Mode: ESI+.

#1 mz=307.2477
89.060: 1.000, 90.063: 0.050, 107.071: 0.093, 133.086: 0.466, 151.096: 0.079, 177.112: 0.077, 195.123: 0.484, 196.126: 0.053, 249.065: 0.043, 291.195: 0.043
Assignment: Likely formula C16H34O5 ([M+H]+, ion C16H35O5+). Class: Organooxygen compounds. Eluted at 4.8 min.
Assigned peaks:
89.060 C4H9O2+
107.071 C4H11O3+
151.096 C6H15O4+
177.112 C8H17O4+
195.123 C8H19O5+
Possible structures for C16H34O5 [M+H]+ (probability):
CCCCCCCCOCCOCCOCCOCCO: 34%
not listed: 66%

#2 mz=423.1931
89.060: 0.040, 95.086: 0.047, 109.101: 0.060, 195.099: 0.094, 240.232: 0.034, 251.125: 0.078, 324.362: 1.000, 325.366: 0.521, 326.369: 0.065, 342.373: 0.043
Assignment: Unknown. Eluted at 4.8 min.

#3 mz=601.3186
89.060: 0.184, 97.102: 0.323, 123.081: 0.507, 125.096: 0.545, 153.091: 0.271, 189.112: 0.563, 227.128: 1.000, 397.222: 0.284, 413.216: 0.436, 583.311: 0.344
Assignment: Likely formula C30H48O12 ([M+H]+, ion C30H49O12+). Eluted at 4.8 min.
Assigned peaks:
89.060 C4H9O2+
97.102 C7H13+
123.081 C8H11O+
125.096 C8H13O+
153.091 C9H13O2+
189.112 C9H17O4+
227.128 C12H19O4+
397.222 C21H33O7+
413.216 C21H33O8+
583.311 C30H47O11+ (loss of H2O)

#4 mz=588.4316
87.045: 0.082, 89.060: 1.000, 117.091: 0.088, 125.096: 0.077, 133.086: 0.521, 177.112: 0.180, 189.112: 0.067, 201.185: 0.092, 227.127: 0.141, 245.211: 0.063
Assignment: Likely formula C28H58O11 ([M+NH4]+, ion C28H62NO11+). Class: Organooxygen compounds. Eluted at 4.8 min.
Assigned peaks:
87.045 C4H7O2+
89.060 C4H9O2+
117.091 C6H13O2+
125.096 C8H13O+
177.112 C8H17O4+
189.112 C9H17O4+
201.185 C12H25O2+
227.127 C12H19O4+
245.211 C14H29O3+
Possible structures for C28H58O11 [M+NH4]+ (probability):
CCCCCCCCOCCOCCOCCOCCOCCOCCOCCOCCOCCOCCO: 44%
not listed: 56%

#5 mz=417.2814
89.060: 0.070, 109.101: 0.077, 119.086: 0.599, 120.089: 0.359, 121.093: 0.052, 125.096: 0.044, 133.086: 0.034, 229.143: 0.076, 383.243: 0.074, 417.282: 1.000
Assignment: Likely formula C20H42O7 ([M+Na]+, ion C20H42NaO7+). Class: Organooxygen compounds. Another ion of the same compound would help confirm this. Eluted at 4.9 min.
Assigned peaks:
89.060 C4H9O2+
109.101 C8H13+
119.086 C9H11+
125.096 C8H13O+
229.143 C12H21O4+
417.282 C20H42NaO7+ (precursor)

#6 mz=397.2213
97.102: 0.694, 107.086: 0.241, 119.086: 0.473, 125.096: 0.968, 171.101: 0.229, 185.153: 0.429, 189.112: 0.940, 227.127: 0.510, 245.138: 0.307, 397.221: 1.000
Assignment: Best ion formula, uncertain: C21H33O7+. Another ion of the same compound would help confirm this. Eluted at 4.9 min.
Assigned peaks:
97.102 C7H13+
107.086 C8H11+
119.086 C9H11+
125.096 C8H13O+
171.101 C9H15O3+
185.153 C11H21O2+
189.112 C9H17O4+
227.127 C12H19O4+
245.138 C12H21O5+
397.221 C21H33O7+ (precursor)

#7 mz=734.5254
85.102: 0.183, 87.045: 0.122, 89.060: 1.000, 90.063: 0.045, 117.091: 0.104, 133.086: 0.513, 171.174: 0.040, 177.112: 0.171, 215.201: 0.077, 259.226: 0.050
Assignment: Likely formula C35H72O14 ([M+NH4]+, ion C35H76NO14+). Class: Organooxygen compounds. Eluted at 5.0 min.
Assigned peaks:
85.102 C6H13+
87.045 C4H7O2+
89.060 C4H9O2+
117.091 C6H13O2+
171.174 C11H23O+
177.112 C8H17O4+
215.201 C13H27O2+
259.226 C15H31O3+
Possible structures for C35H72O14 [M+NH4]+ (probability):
CCCCCCCCCOCCOCCOCCOCCOCCOCCOCCOCCOCCOCCOCCOCCOCCO: 48%
not listed: 52%

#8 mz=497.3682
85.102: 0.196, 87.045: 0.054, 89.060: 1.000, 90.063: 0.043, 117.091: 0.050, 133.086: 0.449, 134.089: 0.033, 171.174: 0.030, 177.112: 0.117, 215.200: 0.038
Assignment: Ion formula C25H53O9+; adduct and structure open. Class: Organooxygen compounds. Eluted at 5.1 min.
Assigned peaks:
85.102 C6H13+
87.045 C4H7O2+
89.060 C4H9O2+
117.091 C6H13O2+
177.112 C8H17O4+

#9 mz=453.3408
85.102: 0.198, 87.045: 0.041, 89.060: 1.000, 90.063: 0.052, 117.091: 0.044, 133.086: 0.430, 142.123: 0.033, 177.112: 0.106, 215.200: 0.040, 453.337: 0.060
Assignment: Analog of Laureth-5 (CCCCCCCCCCCCOCCOCCOCCOCCOCCO); mass difference +46.0055, +CH2O2. 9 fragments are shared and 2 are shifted. So [M+H]+ of C23H48O8. The link is tentative. Eluted at 5.1 min.
Assigned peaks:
85.102 C6H13+
87.045 C4H7O2+
89.060 C4H9O2+
117.091 C6H13O2+
177.112 C8H17O4+
215.200 C13H27O2+

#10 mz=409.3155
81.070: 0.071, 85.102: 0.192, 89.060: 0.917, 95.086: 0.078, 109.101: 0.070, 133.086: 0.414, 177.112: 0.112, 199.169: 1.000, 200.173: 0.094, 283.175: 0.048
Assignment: Likely formula C21H44O7 ([M+H]+, ion C21H45O7+). Eluted at 5.1 min.
Assigned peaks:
81.070 C6H9+
85.102 C6H13+
89.060 C4H9O2+
95.086 C7H11+
109.101 C8H13+
177.112 C8H17O4+
199.169 C12H23O2+
283.175 C12H27O7+
Possible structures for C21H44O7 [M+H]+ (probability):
CCCCCCCCCOCCOCCOCCOCCOCCOCCO: 26%
not listed: 74%

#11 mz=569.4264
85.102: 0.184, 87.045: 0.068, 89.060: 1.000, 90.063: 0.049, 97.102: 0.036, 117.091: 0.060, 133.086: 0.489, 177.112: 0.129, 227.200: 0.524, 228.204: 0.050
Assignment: Ion formula C29H61O10+; adduct and structure open. Class: Organooxygen compounds. Eluted at 5.4 min.
Assigned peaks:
85.102 C6H13+
87.045 C4H7O2+
89.060 C4H9O2+
117.091 C6H13O2+
177.112 C8H17O4+
227.200 C14H27O2+

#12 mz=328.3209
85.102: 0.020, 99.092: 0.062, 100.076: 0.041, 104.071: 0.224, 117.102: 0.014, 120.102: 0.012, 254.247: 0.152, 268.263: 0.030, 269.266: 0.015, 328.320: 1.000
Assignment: Ion formula C20H42NO2+; adduct and structure open. Eluted at 5.4 min.
Assigned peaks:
85.102 C6H13+
100.076 C5H10NO+
104.071 C4H10NO2+
120.102 C5H14NO2+
254.247 C16H32NO+ (loss of C4H10O)
268.263 C17H34NO+ (loss of C3H8O)
328.320 C20H42NO2+ (precursor)
Possible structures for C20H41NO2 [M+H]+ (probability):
carboxymethyl-hexadecyl-dimethylazanium, CCCCCCCCCCCCCCCC[N+](C)(C)CC(=O)[O-]: 23%
not listed: 77%

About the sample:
Listed for the study as a whole: Homo sapiens, environmental samples
MS platform: Orbitrap (Q-Exactive)
Study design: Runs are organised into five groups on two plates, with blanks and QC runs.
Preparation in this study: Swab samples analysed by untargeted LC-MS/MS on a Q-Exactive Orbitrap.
Run details: material: swab
MassIVE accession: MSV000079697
